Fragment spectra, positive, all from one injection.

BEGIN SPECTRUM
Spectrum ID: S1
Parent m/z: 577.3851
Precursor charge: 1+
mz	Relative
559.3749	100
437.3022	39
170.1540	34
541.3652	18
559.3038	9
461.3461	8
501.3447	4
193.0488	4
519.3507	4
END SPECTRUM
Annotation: Best ion formula, uncertain: C32H53N2O7+. Retention time: 11.3 min.
Fragment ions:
559.3749: C32H51N2O6+ (loss of H2O)
541.3652: C32H49N2O5+ (loss of 2 H2O)
461.3461: C25H49O7+
437.3022: C24H41N2O5+
170.1540: C10H20NO+

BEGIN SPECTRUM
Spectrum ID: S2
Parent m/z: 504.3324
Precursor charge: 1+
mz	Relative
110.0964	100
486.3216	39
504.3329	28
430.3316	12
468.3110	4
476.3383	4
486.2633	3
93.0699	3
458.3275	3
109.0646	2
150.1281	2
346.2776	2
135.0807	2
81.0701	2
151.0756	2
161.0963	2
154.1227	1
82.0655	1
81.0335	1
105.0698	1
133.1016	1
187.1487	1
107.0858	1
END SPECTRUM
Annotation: The ion is C29H46NO6+. Retention time: 9.9 min.
Fragment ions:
504.3329: precursor
486.3216: C29H44NO5+ (loss of H2O)
468.3110: C29H42NO4+ (loss of 2 H2O)
430.3316: C27H44NO3+ (loss of C2H2O3)
110.0964: C7H12N+

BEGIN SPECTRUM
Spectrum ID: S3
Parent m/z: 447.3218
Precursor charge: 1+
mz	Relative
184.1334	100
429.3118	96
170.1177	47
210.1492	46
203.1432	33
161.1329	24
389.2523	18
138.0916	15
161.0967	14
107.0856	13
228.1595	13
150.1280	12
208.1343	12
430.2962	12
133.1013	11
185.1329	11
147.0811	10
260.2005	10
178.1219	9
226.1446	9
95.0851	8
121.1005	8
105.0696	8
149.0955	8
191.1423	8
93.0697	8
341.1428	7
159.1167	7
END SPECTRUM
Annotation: Not annotated. Retention time: 10.8 min.

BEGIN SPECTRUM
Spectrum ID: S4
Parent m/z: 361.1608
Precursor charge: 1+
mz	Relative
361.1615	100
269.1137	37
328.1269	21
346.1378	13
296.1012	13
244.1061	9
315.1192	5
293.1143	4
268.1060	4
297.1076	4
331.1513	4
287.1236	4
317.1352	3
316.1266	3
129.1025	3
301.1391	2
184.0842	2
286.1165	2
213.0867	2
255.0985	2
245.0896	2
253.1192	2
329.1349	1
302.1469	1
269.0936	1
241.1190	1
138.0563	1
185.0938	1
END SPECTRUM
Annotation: C15H25N2O8+; most likely C15H24N2O8 as [M+H]+. No structure assigned. Retention time: 1.1 min.
Fragment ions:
361.1615: precursor
346.1378: C14H22N2O8+•
328.1269: C14H20N2O7+•
317.1352: C13H21N2O7+ (loss of C2H4O)
315.1192: C13H19N2O7+ (loss of C2H6O)
301.1391: C13H21N2O6+ (loss of C2H4O2)
297.1076: C13H17N2O6+ (loss of C2H8O2)
296.1012: C13H16N2O6+•
287.1236: C12H19N2O6+ (loss of C3H6O2)
269.1137: C12H17N2O5+ (loss of C3H8O3)
268.1060: C12H16N2O5+•
255.0985: C11H15N2O5+
253.1192: C12H17N2O4+
244.1061: C10H16N2O5+•
213.0867: C9H13N2O4+
129.1025: C6H13N2O+

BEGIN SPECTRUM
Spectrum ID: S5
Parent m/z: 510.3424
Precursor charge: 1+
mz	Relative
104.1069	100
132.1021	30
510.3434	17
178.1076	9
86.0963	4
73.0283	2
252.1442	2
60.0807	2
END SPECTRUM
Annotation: The ion is C28H48NO7+. Likely class: Fatty Acyls. Retention time: 15.2 min.
Fragment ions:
510.3434: precursor
178.1076: C7H16NO4+
132.1021: C6H14NO2+
104.1069: C5H14NO+

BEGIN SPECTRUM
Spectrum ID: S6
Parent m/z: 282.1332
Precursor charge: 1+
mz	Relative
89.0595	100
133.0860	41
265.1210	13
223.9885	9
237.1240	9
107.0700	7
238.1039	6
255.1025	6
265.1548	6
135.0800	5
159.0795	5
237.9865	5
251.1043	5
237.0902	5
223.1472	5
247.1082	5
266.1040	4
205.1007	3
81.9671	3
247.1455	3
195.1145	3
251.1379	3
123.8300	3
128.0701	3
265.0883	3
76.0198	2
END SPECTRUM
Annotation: The ion is C14H20NO5+. Retention time: 3.1 min.
Fragment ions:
159.0795: C11H11O+
135.0800: C9H11O+
133.0860: C6H13O3+
107.0700: C4H11O3+
89.0595: C4H9O2+

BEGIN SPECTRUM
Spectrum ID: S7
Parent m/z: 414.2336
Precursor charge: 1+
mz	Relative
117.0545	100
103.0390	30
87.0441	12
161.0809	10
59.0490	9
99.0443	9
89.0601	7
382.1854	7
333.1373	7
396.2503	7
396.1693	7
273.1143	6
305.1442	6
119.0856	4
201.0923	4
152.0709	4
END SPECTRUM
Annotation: C17H36NO10+; most likely C17H32O10 as [M+NH4]+. No structure assigned. Retention time: 6.1 min.
Fragment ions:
161.0809: C7H13O4+
152.0709: C8H10NO2+
119.0856: C9H11+
117.0545: C5H9O3+
103.0390: C4H7O3+
99.0443: C5H7O2+
89.0601: C4H9O2+
87.0441: C4H7O2+
59.0490: C3H7O+

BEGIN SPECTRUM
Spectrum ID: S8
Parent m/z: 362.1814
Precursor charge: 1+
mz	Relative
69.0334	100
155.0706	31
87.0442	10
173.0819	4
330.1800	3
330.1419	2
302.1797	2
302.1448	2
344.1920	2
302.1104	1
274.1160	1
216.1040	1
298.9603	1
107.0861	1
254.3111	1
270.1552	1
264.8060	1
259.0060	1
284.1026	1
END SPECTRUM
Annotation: C16H28NO8+; most likely C16H24O8 as [M+NH4]+. No structure assigned. Retention time: 12.7 min.
Fragment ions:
155.0706: C8H11O3+
87.0442: C4H7O2+
69.0334: C4H5O+
Ranked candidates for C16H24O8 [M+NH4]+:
CC1CC(=O)OC(C)CC(=O)OC(C)CC(=O)OC(C)CC(=O)O1: 48%
CC=CC(=O)OC(C)CC(=O)OC(C)CC(=O)OC(C)CC(=O)O (in silico): 3%
other: 49%

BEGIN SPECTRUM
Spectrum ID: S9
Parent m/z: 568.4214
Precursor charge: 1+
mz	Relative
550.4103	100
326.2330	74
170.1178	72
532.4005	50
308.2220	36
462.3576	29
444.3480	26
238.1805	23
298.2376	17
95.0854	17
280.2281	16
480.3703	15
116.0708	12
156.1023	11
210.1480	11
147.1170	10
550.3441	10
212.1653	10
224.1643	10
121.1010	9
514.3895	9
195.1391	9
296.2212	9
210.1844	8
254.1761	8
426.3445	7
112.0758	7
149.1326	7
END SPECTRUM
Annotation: The ion is C32H58NO7+. Retention time: 12.9 min.
Fragment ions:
550.4103: C32H56NO6+ (loss of H2O)
532.4005: C32H54NO5+ (loss of 2 H2O)
514.3895: C32H52NO4+ (loss of 3 H2O)
462.3576: C28H48NO4+
326.2330: C18H32NO4+
308.2220: C18H30NO3+
298.2376: C17H32NO3+
296.2212: C17H30NO3+
280.2281: C17H30NO2+
254.1761: C14H24NO3+
238.1805: C14H24NO2+
224.1643: C13H22NO2+
212.1653: C12H22NO2+
210.1844: C13H24NO+
210.1480: C12H20NO2+
170.1178: C9H16NO2+
156.1023: C8H14NO2+
149.1326: C11H17+
147.1170: C11H15+
121.1010: C9H13+
116.0708: C5H10NO2+
112.0758: C6H10NO+
95.0854: C7H11+

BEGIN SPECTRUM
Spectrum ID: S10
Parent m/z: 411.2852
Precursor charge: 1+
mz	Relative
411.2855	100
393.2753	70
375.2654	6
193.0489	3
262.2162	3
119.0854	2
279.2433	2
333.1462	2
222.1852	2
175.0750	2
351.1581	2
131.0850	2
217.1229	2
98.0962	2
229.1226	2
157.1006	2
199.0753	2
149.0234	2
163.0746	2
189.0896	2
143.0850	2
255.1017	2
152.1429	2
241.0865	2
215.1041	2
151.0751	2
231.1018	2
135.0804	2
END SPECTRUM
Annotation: C22H39N2O5+; most likely C22H38N2O5 as [M+H]+. No structure assigned. Retention time: 9.1 min.
Fragment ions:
411.2855: precursor
393.2753: C22H37N2O4+ (loss of H2O)
375.2654: C22H35N2O3+ (loss of 2 H2O)
262.2162: C17H28NO+
193.0489: C10H9O4+

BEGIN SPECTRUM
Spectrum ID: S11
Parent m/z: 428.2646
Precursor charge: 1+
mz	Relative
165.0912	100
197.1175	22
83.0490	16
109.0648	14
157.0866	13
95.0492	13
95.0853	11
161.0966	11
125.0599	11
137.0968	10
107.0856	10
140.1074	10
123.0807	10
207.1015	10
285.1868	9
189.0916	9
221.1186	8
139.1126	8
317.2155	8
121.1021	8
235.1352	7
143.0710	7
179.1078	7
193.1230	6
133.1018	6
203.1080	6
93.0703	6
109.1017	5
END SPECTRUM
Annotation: The ion is C22H38NO7+. Retention time: 13.9 min.
Fragment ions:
207.1015: C12H15O3+
197.1175: C11H17O3+
193.1230: C12H17O2+
189.0916: C12H13O2+
165.0912: C10H13O2+
161.0966: C11H13O+
157.0866: C8H13O3+
143.0710: C7H11O3+
140.1074: C8H14NO+
139.1126: C9H15O+
137.0968: C9H13O+
133.1018: C10H13+
125.0599: C7H9O2+
123.0807: C8H11O+
121.1021: C9H13+
109.1017: C8H13+
109.0648: C7H9O+
107.0856: C8H11+
95.0853: C7H11+
95.0492: C6H7O+
93.0703: C7H9+
83.0490: C5H7O+

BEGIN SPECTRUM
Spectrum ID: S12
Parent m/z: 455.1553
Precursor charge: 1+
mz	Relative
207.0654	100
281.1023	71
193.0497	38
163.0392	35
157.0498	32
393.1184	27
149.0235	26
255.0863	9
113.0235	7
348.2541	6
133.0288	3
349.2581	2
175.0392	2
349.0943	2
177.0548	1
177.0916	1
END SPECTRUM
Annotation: Best ion formula, uncertain: C21H27O11+. Retention time: 12.2 min.
Fragment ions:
393.1184: C19H21O9+ (loss of C2H6O2)
281.1023: C14H17O6+
255.0863: C12H15O6+
207.0654: C11H11O4+
193.0497: C10H9O4+
163.0392: C9H7O3+
157.0498: C7H9O4+
149.0235: C8H5O3+
113.0235: C5H5O3+

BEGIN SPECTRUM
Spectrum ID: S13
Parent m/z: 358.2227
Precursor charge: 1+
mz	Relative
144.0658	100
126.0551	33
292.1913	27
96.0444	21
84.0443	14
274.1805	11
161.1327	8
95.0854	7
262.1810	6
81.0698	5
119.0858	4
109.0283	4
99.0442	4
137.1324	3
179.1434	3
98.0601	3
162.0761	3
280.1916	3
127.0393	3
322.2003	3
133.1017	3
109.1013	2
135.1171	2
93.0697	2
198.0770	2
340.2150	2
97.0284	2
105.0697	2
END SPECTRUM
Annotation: The ion is C18H32NO6+. Retention time: 12.1 min.
Fragment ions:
292.1913: C17H26NO3+ (loss of CH6O3)
274.1805: C17H24NO2+ (loss of CH8O4)
262.1810: C16H24NO2+ (loss of C2H8O4)
161.1327: C12H17+
144.0658: C6H10NO3+
126.0551: C6H8NO2+
119.0858: C9H11+
109.0283: C6H5O2+
96.0444: C5H6NO+
95.0854: C7H11+
84.0443: C4H6NO+
81.0698: C6H9+

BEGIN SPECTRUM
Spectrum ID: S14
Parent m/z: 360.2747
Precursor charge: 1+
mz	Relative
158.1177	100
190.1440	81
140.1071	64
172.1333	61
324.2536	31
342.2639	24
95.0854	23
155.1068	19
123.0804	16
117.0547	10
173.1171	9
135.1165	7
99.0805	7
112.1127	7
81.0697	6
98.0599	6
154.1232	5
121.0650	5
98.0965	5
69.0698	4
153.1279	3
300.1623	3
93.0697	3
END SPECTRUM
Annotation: C19H38NO5+; most likely C19H37NO5 as [M+H]+. No structure assigned. Retention time: 12.3 min.
Fragment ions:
342.2639: C19H36NO4+ (loss of H2O)
324.2536: C19H34NO3+ (loss of 2 H2O)
190.1440: C9H20NO3+
173.1171: C9H17O3+
172.1333: C9H18NO2+
158.1177: C8H16NO2+
155.1068: C9H15O2+
154.1232: C9H16NO+
140.1071: C8H14NO+
135.1165: C10H15+
123.0804: C8H11O+
121.0650: C8H9O+
117.0547: C5H9O3+
112.1127: C7H14N+
99.0805: C6H11O+
98.0965: C6H12N+
98.0599: C5H8NO+
95.0854: C7H11+
81.0697: C6H9+
69.0698: C5H9+

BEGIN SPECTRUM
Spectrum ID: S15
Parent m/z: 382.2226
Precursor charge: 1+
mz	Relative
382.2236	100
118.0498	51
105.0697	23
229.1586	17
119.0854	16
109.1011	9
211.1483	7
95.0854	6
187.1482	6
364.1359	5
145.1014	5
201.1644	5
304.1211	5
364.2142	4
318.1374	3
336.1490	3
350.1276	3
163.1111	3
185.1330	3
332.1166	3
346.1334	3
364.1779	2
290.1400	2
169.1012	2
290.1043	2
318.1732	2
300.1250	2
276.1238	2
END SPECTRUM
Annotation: Best ion formula, uncertain: C20H32NO6+. Retention time: 5.7 min.
Fragment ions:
382.2236: precursor
229.1586: C16H21O+
201.1644: C15H21+
187.1482: C14H19+
185.1330: C14H17+
169.1012: C13H13+
163.1111: C11H15O+
145.1014: C11H13+
119.0854: C9H11+
118.0498: C4H8NO3+
109.1011: C8H13+
105.0697: C8H9+
95.0854: C7H11+

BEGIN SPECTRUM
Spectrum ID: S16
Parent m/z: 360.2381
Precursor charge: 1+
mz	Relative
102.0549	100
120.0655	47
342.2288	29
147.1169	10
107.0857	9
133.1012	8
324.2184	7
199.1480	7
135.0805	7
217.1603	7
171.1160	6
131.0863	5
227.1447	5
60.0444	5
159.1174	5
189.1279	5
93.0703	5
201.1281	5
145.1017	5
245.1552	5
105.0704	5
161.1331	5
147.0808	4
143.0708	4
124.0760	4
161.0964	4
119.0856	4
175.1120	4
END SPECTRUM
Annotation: C18H34NO6+; most likely C18H33NO6 as [M+H]+. No structure assigned. Retention time: 6.8 min.
Fragment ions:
199.1480: C15H19+
189.1279: C13H17O+
175.1120: C12H15O+
171.1160: C13H15+
161.1331: C12H17+
161.0964: C11H13O+
159.1174: C12H15+
147.1169: C11H15+
147.0808: C10H11O+
145.1017: C11H13+
143.0708: C7H11O3+
135.0805: C9H11O+
133.1012: C10H13+
131.0863: C10H11+
124.0760: C7H10NO+
120.0655: C4H10NO3+
119.0856: C9H11+
107.0857: C8H11+
105.0704: C8H9+
102.0549: C4H8NO2+
93.0703: C7H9+
60.0444: C2H6NO+

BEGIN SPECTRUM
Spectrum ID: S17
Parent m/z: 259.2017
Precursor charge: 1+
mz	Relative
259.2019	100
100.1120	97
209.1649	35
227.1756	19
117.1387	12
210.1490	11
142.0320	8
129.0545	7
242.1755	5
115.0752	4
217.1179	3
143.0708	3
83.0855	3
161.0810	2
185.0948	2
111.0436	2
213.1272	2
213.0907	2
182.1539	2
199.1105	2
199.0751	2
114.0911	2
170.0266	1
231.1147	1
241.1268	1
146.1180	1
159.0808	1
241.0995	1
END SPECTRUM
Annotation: C13H27N2O3+; most likely C13H26N2O3 as [M+H]+. No structure assigned. Retention time: 3.2 min.
Fragment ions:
259.2019: precursor
242.1755: C13H24NO3+ (loss of NH3)
227.1756: C12H23N2O2+ (loss of CH4O)
210.1490: C12H20NO2+ (loss of CH7NO)
209.1649: C12H21N2O+ (loss of CH6O2)
129.0545: C6H9O3+
117.1387: C6H17N2+
115.0752: C6H11O2+
100.1120: C6H14N+
Ranked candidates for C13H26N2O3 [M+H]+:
methyl 6-(6-aminohexylamino)-6-oxohexanoate, COC(=O)CCCCC(=O)NCCCCCCN: 45%
7-(6-aminohexylamino)-7-oxoheptanoic acid, NCCCCCCNC(=O)CCCCCC(=O)O: 18%
other: 37%

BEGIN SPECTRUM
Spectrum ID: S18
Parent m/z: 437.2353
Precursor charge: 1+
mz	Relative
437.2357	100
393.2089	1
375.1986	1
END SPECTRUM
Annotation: Nonaethylene glycol, OCCOCCOCCOCCOCCOCCOCCOCCOCCO; C18H38O10, [M+Na]+. No standard was run. Retention time: 5.5 min.
Fragment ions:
437.2357: precursor
393.2089: C16H34NaO9+ (loss of C2H4O)
375.1986: C16H32NaO8+ (loss of C2H6O2)
Ranked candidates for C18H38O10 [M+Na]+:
Nonaethylene glycol, OCCOCCOCCOCCOCCOCCOCCOCCOCCO: 100%
other: 0%

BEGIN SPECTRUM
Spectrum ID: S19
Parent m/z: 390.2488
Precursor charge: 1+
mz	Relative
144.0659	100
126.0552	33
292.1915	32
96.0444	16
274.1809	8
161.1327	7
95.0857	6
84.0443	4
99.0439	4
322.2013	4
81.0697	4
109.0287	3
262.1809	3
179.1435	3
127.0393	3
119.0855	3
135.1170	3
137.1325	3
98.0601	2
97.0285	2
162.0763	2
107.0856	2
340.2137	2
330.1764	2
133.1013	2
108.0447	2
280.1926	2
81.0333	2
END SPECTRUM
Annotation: The ion is C19H36NO7+. Retention time: 12.0 min.
Fragment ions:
292.1915: C17H26NO3+ (loss of C2H10O4)
274.1809: C17H24NO2+
161.1327: C12H17+
144.0659: C6H10NO3+
126.0552: C6H8NO2+
99.0439: C5H7O2+
96.0444: C5H6NO+
95.0857: C7H11+
84.0443: C4H6NO+

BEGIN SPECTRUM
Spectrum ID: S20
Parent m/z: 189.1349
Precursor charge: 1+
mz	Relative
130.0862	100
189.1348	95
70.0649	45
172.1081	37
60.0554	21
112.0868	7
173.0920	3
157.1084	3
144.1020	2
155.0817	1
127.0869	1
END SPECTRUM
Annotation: Neutral formula C7H16N4O2 ([M+H]+); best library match Arginine methyl ester, SMILES COC(=O)C(N)CCCN=C(N)N. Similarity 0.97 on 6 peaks. Retention time: 0.7 min.
Fragment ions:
189.1348: precursor
172.1081: C7H14N3O2+ (loss of NH3)
157.1084: C6H13N4O+ (loss of CH4O)
130.0862: C6H12NO2+ (loss of CH5N3)
112.0868: C5H10N3+ (loss of C2H7NO2)
70.0649: C4H8N+

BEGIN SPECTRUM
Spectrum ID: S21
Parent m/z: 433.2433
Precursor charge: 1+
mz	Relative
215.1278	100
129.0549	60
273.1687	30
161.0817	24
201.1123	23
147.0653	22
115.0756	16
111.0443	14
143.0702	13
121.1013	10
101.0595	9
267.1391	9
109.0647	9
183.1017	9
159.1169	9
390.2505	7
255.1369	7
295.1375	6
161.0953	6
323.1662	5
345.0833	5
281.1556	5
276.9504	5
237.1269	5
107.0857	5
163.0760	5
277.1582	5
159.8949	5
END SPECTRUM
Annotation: The ion is C21H37O9+. Retention time: 15.1 min.
Fragment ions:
237.1269: C17H17O+
215.1278: C11H19O4+
201.1123: C10H17O4+
183.1017: C10H15O3+
163.0760: C10H11O2+
161.0953: C11H13O+
161.0817: C7H13O4+
159.1169: C12H15+
147.0653: C6H11O4+
143.0702: C7H11O3+
129.0549: C6H9O3+
121.1013: C9H13+
115.0756: C6H11O2+
111.0443: C6H7O2+
109.0647: C7H9O+
107.0857: C8H11+
101.0595: C5H9O2+

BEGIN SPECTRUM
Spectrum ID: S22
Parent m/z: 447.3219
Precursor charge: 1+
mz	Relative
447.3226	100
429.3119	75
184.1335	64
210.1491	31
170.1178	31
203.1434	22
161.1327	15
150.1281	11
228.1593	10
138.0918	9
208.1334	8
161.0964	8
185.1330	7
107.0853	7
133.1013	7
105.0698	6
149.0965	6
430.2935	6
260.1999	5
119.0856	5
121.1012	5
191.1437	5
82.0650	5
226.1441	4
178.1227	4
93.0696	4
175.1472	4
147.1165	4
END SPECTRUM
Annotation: The ion is C26H43N2O4+. Retention time: 11.0 min.
Fragment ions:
447.3226: precursor
429.3119: C26H41N2O3+ (loss of H2O)
260.1999: C17H26NO+
228.1593: C12H22NO3+
226.1441: C12H20NO3+
210.1491: C12H20NO2+
208.1334: C12H18NO2+
203.1434: C14H19O+
191.1437: C13H19O+
185.1330: C14H17+
184.1335: C10H18NO2+
178.1227: C11H16NO+
175.1472: C13H19+
170.1178: C9H16NO2+
161.1327: C12H17+
161.0964: C11H13O+
150.1281: C10H16N+
149.0965: C10H13O+
147.1165: C11H15+
138.0918: C8H12NO+
133.1013: C10H13+
121.1012: C9H13+
119.0856: C9H11+
107.0853: C8H11+
105.0698: C8H9+
93.0696: C7H9+
82.0650: C5H8N+

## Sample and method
Source given for the study: environmental samples
Mass spectrometer: Q Exactive
Preparation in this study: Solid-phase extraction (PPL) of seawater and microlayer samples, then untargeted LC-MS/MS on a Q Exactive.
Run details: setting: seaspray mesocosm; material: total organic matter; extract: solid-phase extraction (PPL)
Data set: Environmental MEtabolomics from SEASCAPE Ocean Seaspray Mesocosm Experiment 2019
